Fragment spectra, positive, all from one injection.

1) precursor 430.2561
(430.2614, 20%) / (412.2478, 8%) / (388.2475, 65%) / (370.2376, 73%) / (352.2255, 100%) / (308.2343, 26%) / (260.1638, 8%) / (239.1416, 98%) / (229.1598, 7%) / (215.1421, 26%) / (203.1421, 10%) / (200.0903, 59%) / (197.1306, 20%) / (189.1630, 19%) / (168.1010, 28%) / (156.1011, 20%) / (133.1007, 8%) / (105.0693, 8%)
Composition C25H36NO5+; not identified further. (p = 1.00). Elutes at 556 s.
Fragment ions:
  m/z 430.2614 C25H36NO5+ precursor
  m/z 412.2478 C25H34NO4+
  m/z 388.2475 C23H34NO4+
  m/z 352.2255 C23H30NO2+
  m/z 308.2343 C19H32O3+•
  m/z 260.1638 C16H22NO2+
  m/z 239.1416 C17H19O+
  m/z 215.1421 C15H19O+
  m/z 203.1421 C14H19O+
  m/z 200.0903 C9H14NO4+
  m/z 189.1630 C14H21+
  m/z 168.1010 C9H14NO2+
  m/z 156.1011 C8H14NO2+
  m/z 133.1007 C10H13+
  m/z 105.0693 C8H9+

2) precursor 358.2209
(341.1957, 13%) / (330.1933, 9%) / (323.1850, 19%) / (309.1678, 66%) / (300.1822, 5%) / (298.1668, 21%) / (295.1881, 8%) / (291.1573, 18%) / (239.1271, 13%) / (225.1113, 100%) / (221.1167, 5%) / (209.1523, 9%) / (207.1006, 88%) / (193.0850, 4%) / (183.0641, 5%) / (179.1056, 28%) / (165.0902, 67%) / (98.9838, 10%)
C18H32NO6+; most likely C18H28O6 as [M+NH4]+. No structure assigned. (p = 0.97). Elutes at 558 s.
Fragment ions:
  m/z 341.1957 C18H29O6+
  m/z 323.1850 C18H27O5+
  m/z 309.1678 C17H25O5+
  m/z 295.1881 C17H27O4+
  m/z 291.1573 C17H23O4+
  m/z 239.1271 C13H19O4+
  m/z 225.1113 C12H17O4+
  m/z 209.1523 C13H21O2+
  m/z 193.0850 C11H13O3+
  m/z 183.0641 C9H11O4+
  m/z 179.1056 C11H15O2+
  m/z 165.0902 C10H13O2+

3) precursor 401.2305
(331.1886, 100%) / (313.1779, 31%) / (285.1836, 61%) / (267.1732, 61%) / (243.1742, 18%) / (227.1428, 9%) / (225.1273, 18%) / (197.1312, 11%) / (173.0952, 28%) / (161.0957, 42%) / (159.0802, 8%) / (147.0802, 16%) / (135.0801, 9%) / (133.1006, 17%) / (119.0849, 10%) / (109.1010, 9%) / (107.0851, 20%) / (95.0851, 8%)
Composition C24H33O5+; not identified further. (p = 1.00). Elutes at 567 s.
Fragment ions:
  m/z 331.1886 C20H27O4+
  m/z 313.1779 C20H25O3+
  m/z 285.1836 C19H25O2+
  m/z 267.1732 C19H23O+
  m/z 243.1742 C17H23O+
  m/z 227.1428 C16H19O+
  m/z 225.1273 C16H17O+
  m/z 197.1312 C15H17+
  m/z 173.0952 C12H13O+
  m/z 161.0957 C11H13O+
  m/z 159.0802 C11H11O+
  m/z 147.0802 C10H11O+
  m/z 135.0801 C9H11O+
  m/z 133.1006 C10H13+
  m/z 119.0849 C9H11+
  m/z 109.1010 C8H13+
  m/z 107.0851 C8H11+
  m/z 95.0851 C7H11+

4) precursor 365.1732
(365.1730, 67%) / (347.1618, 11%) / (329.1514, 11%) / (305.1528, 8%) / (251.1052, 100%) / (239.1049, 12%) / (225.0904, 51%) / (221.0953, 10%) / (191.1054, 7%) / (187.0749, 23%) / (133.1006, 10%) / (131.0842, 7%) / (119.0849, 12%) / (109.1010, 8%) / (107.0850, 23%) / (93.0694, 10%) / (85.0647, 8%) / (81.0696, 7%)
Composition C23H25O4+; not identified further. (p = 0.98). Elutes at 569 s.
Fragment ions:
  m/z 365.1730 C23H25O4+ precursor
  m/z 347.1618 C23H23O3+
  m/z 329.1514 C23H21O2+
  m/z 305.1528 C21H21O2+
  m/z 251.1052 C17H15O2+
  m/z 239.1049 C16H15O2+
  m/z 225.0904 C15H13O2+
  m/z 221.0953 C16H13O+
  m/z 191.1054 C12H15O2+
  m/z 187.0749 C12H11O2+
  m/z 133.1006 C10H13+
  m/z 131.0842 C10H11+
  m/z 119.0849 C9H11+
  m/z 109.1010 C8H13+
  m/z 107.0850 C8H11+
  m/z 93.0694 C7H9+
  m/z 85.0647 C5H9O+
  m/z 81.0696 C6H9+

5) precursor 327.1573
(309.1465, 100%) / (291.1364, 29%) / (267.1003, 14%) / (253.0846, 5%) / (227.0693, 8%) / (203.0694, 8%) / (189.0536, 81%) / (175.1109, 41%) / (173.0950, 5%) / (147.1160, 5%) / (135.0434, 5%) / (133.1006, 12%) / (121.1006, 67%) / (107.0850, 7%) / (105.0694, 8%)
Composition C20H23O4+; not identified further. Class: Coumarins and derivatives. (p = 1.00). Elutes at 577 s.
Fragment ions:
  m/z 309.1465 C20H21O3+
  m/z 291.1364 C20H19O2+
  m/z 267.1003 C17H15O3+
  m/z 253.0846 C16H13O3+
  m/z 227.0693 C14H11O3+
  m/z 203.0694 C12H11O3+
  m/z 189.0536 C11H9O3+
  m/z 175.1109 C12H15O+
  m/z 173.0950 C12H13O+
  m/z 147.1160 C11H15+
  m/z 135.0434 C8H7O2+
  m/z 133.1006 C10H13+
  m/z 121.1006 C9H13+
  m/z 107.0850 C8H11+
  m/z 105.0694 C8H9+

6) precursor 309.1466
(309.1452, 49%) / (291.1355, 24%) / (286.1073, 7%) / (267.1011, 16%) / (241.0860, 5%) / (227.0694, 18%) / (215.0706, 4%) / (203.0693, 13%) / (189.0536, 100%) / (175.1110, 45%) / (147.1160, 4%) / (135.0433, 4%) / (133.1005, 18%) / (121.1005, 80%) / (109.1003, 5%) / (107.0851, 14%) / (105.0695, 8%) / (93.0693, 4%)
Composition C20H21O3+; not identified further. This ion alone may not settle the call. (p = 0.96). Elutes at 578 s.
Fragment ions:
  m/z 309.1452 C20H21O3+ precursor
  m/z 267.1011 C17H15O3+
  m/z 227.0694 C14H11O3+
  m/z 203.0693 C12H11O3+
  m/z 189.0536 C11H9O3+
  m/z 175.1110 C12H15O+
  m/z 147.1160 C11H15+
  m/z 135.0433 C8H7O2+
  m/z 133.1005 C10H13+
  m/z 121.1005 C9H13+
  m/z 109.1003 C8H13+
  m/z 107.0851 C8H11+
  m/z 105.0695 C8H9+
  m/z 93.0693 C7H9+

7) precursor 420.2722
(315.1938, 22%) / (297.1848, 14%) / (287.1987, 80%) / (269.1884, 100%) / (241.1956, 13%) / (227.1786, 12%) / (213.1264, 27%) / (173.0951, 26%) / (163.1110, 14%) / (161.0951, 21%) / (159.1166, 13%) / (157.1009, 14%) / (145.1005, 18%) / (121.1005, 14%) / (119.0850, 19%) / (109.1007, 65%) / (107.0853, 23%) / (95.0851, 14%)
C24H38NO5+; most likely C24H34O5 as [M+NH4]+. No structure assigned. Class: Prenol lipids. (p = 0.97). Elutes at 586 s.
Fragment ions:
  m/z 315.1938 C20H27O3+
  m/z 287.1987 C19H27O2+
  m/z 269.1884 C19H25O+
  m/z 227.1786 C17H23+
  m/z 213.1264 C15H17O+
  m/z 173.0951 C12H13O+
  m/z 163.1110 C11H15O+
  m/z 161.0951 C11H13O+
  m/z 159.1166 C12H15+
  m/z 157.1009 C12H13+
  m/z 145.1005 C11H13+
  m/z 121.1005 C9H13+
  m/z 119.0850 C9H11+
  m/z 109.1007 C8H13+
  m/z 107.0853 C8H11+
  m/z 95.0851 C7H11+

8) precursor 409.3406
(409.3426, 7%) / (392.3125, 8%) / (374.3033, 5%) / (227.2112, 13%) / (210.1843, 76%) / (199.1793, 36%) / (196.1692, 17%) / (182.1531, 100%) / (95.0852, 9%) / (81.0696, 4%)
Composition C24H45N2O3+; not identified further. (p = 0.99). Elutes at 589 s.
Fragment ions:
  m/z 409.3426 C24H45N2O3+ precursor
  m/z 374.3033 C24H40NO2+
  m/z 227.2112 C13H27N2O+
  m/z 210.1843 C13H24NO+
  m/z 199.1793 C11H23N2O+
  m/z 196.1692 C12H22NO+
  m/z 182.1531 C11H20NO+
  m/z 95.0852 C7H11+
  m/z 81.0696 C6H9+

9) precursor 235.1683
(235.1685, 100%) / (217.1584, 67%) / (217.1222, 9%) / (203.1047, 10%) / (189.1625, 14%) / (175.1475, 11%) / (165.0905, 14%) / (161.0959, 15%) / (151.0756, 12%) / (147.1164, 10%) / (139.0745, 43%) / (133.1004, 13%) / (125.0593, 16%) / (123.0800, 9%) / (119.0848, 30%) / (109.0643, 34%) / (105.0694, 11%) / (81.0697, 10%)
C15H23O2+; most likely C15H22O2 as [M+H]+. No structure assigned. (p = 0.84). Elutes at 590 s.
Possible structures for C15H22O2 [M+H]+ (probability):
  Valerenic acid, CC(=CC1CCC(C)C2CCC(C)=C12)C(=O)O, p=0.45
  Polygodial, CC1(C)CCCC2(C)C(C=O)C(C=O)=CCC12, p=0.25
  CC1(C)CCCC2(C)C3C(=O)COC3=CCC12, p=0.05
  Drimenin, CC1(C)CCCC2(C)C3C(=O)OCC3=CCC12, p=0.04
  CC1(C)CCCC2(C)C3CC(=O)OC3=CCC12, p=0.04
  none of these, p=0.17
Fragment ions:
  m/z 235.1685 C15H23O2+ precursor
  m/z 217.1584 C15H21O+
  m/z 189.1625 C14H21+
  m/z 175.1475 C13H19+
  m/z 165.0905 C10H13O2+
  m/z 161.0959 C11H13O+
  m/z 151.0756 C9H11O2+
  m/z 147.1164 C11H15+
  m/z 139.0745 C8H11O2+
  m/z 133.1004 C10H13+
  m/z 125.0593 C7H9O2+
  m/z 123.0800 C8H11O+
  m/z 119.0848 C9H11+
  m/z 109.0643 C7H9O+
  m/z 105.0694 C8H9+
  m/z 81.0697 C6H9+

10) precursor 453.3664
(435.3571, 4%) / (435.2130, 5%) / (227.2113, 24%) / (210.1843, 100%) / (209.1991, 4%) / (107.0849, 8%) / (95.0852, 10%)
Best ion formula, uncertain: C26H49N2O4+. (p = 0.87). Elutes at 592 s.
Fragment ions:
  m/z 435.3571 C26H47N2O3+
  m/z 227.2113 C13H27N2O+
  m/z 210.1843 C13H24NO+
  m/z 107.0849 C8H11+
  m/z 95.0852 C7H11+

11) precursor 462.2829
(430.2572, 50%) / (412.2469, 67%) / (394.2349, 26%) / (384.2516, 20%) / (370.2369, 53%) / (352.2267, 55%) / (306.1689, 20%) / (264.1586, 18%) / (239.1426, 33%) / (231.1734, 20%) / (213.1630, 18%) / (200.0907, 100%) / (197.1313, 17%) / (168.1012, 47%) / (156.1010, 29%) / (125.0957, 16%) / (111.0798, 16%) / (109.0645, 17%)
Composition C26H40NO6+; not identified further. (p = 0.98). Elutes at 599 s.
Fragment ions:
  m/z 430.2572 C25H36NO5+
  m/z 412.2469 C25H34NO4+
  m/z 394.2349 C25H32NO3+
  m/z 384.2516 C24H34NO3+
  m/z 370.2369 C23H32NO3+
  m/z 352.2267 C23H30NO2+
  m/z 306.1689 C17H24NO4+
  m/z 264.1586 C15H22NO3+
  m/z 239.1426 C17H19O+
  m/z 231.1734 C16H23O+
  m/z 213.1630 C16H21+
  m/z 200.0907 C9H14NO4+
  m/z 197.1313 C15H17+
  m/z 168.1012 C9H14NO2+
  m/z 156.1010 C8H14NO2+
  m/z 125.0957 C8H13O+
  m/z 111.0798 C7H11O+
  m/z 109.0645 C7H9O+

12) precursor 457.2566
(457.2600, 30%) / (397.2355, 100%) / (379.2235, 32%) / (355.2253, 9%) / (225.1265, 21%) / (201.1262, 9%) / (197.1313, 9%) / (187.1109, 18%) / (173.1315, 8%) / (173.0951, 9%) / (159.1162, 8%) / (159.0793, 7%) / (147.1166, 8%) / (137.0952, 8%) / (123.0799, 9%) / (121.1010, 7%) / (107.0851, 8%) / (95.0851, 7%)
Composition C27H37O6+; not identified further. (p = 1.00). Elutes at 600 s.
Fragment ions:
  m/z 457.2600 C27H37O6+ precursor
  m/z 397.2355 C25H33O4+
  m/z 355.2253 C23H31O3+
  m/z 225.1265 C16H17O+
  m/z 201.1262 C14H17O+
  m/z 197.1313 C15H17+
  m/z 187.1109 C13H15O+
  m/z 173.1315 C13H17+
  m/z 173.0951 C12H13O+
  m/z 159.1162 C12H15+
  m/z 159.0793 C11H11O+
  m/z 147.1166 C11H15+
  m/z 137.0952 C9H13O+
  m/z 123.0799 C8H11O+
  m/z 121.1010 C9H13+
  m/z 107.0851 C8H11+
  m/z 95.0851 C7H11+

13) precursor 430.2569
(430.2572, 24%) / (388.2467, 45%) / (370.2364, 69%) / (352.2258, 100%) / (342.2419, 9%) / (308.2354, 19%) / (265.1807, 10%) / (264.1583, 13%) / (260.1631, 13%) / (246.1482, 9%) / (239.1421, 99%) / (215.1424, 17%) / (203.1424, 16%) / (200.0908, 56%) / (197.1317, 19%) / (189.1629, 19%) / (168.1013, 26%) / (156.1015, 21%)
Composition C25H36NO5+; not identified further. (p = 1.00). Elutes at 602 s.
Fragment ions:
  m/z 430.2572 C25H36NO5+ precursor
  m/z 388.2467 C23H34NO4+
  m/z 370.2364 C23H32NO3+
  m/z 352.2258 C23H30NO2+
  m/z 342.2419 C22H32NO2+
  m/z 308.2354 C22H30N+
  m/z 264.1583 C15H22NO3+
  m/z 260.1631 C16H22NO2+
  m/z 246.1482 C15H20NO2+
  m/z 239.1421 C17H19O+
  m/z 215.1424 C15H19O+
  m/z 203.1424 C14H19O+
  m/z 200.0908 C9H14NO4+
  m/z 197.1317 C15H17+
  m/z 189.1629 C14H21+
  m/z 168.1013 C9H14NO2+
  m/z 156.1015 C8H14NO2+

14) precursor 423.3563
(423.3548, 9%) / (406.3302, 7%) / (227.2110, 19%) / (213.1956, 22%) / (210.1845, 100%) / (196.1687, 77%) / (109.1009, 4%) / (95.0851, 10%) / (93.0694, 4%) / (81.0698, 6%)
Composition C25H47N2O3+; not identified further. (p = 0.95). Elutes at 602 s.
Fragment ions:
  m/z 423.3548 C25H47N2O3+ precursor
  m/z 406.3302 C25H44NO3+
  m/z 227.2110 C13H27N2O+
  m/z 213.1956 C12H25N2O+
  m/z 210.1845 C13H24NO+
  m/z 196.1687 C12H22NO+
  m/z 109.1009 C8H13+
  m/z 95.0851 C7H11+
  m/z 93.0694 C7H9+
  m/z 81.0698 C6H9+

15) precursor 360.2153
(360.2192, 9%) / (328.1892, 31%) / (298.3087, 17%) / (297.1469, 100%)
Best ion formula, uncertain: C21H30NO4+. (p = 0.84). Elutes at 603 s.
Fragment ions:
  m/z 360.2192 C21H30NO4+ precursor
  m/z 328.1892 C20H26NO3+
  m/z 297.1469 C19H21O3+

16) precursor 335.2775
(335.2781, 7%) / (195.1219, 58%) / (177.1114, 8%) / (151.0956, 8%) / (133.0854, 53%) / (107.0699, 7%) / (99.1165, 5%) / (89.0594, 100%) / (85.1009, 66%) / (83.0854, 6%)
Composition C18H39O5+; not identified further. Class: Organooxygen compounds. (p = 1.00). Elutes at 607 s.
Fragment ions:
  m/z 335.2781 C18H39O5+ precursor
  m/z 195.1219 C8H19O5+
  m/z 151.0956 C6H15O4+
  m/z 107.0699 C4H11O3+
  m/z 99.1165 C7H15+
  m/z 85.1009 C6H13+
  m/z 83.0854 C6H11+

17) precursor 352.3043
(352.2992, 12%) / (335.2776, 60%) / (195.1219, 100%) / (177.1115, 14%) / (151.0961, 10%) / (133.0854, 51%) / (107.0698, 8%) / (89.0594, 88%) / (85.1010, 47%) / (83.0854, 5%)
C18H42NO5+; most likely C18H38O5 as [M+NH4]+. No structure assigned. Class: Organooxygen compounds. (p = 0.99). Elutes at 607 s.
Possible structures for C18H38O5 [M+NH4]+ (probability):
  2-[2-[2-(2-decoxyethoxy)ethoxy]ethoxy]ethanol, CCCCCCCCCCOCCOCCOCCOCCO, p=0.37
  2-[2-[2-[2-(8-methylnonoxy)ethoxy]ethoxy]ethoxy]ethanol, CC(C)CCCCCCCOCCOCCOCCOCCO, p=0.05
  none of these, p=0.58
Fragment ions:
  m/z 335.2776 C18H39O5+
  m/z 195.1219 C8H19O5+
  m/z 151.0961 C6H15O4+
  m/z 107.0698 C4H11O3+
  m/z 85.1010 C6H13+
  m/z 83.0854 C6H11+

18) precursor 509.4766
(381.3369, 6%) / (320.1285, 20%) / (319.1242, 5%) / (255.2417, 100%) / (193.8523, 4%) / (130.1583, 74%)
Composition C30H61N4O2+; not identified further. (p = 0.98). Elutes at 617 s.
Fragment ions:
  m/z 255.2417 C15H31N2O+
  m/z 130.1583 C8H20N+

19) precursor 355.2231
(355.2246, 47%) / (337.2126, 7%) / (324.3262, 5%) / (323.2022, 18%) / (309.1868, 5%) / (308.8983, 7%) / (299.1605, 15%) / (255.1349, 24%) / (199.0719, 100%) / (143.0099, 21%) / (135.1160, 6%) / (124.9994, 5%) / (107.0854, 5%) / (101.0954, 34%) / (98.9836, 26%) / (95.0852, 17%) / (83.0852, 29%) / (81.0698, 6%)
C16H36O6P+; most likely C16H35O6P as [M+H]+. No structure assigned. Class: Organic phosphoric acids and derivatives. (p = 0.96). Elutes at 621 s.
Possible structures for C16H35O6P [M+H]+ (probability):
  CCCCOCCOP(=O)(OCCCC)OCCOCCCC (in silico), p=0.22
  none of these, p=0.78
Fragment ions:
  m/z 355.2246 C16H36O6P+ precursor
  m/z 337.2126 C16H34O5P+
  m/z 299.1605 C12H28O6P+
  m/z 255.1349 C10H24O5P+
  m/z 199.0719 C6H16O5P+
  m/z 143.0099 C2H8O5P+
  m/z 135.1160 C10H15+
  m/z 124.9994 C2H6O4P+
  m/z 107.0854 C8H11+
  m/z 101.0954 C6H13O+
  m/z 98.9836 H4O4P+
  m/z 95.0852 C7H11+
  m/z 83.0852 C6H11+
  m/z 81.0698 C6H9+

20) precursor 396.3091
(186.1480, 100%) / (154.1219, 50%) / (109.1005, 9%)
Composition C23H42NO4+; not identified further. (p = 0.92). Elutes at 626 s.
Fragment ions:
  m/z 186.1480 C10H20NO2+
  m/z 154.1219 C9H16NO+
  m/z 109.1005 C8H13+

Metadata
Source given for the study: environmental samples
Instrument: Q Exactive
Study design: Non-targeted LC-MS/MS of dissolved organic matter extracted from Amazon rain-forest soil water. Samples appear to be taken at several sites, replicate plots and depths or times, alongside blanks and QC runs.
Setting: Amazon rain-forest soil
Material: soil dissolved organic matter
Method: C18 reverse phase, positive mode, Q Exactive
Extract: solid phase extraction (PPL), methanol
Data set: Soil DOM
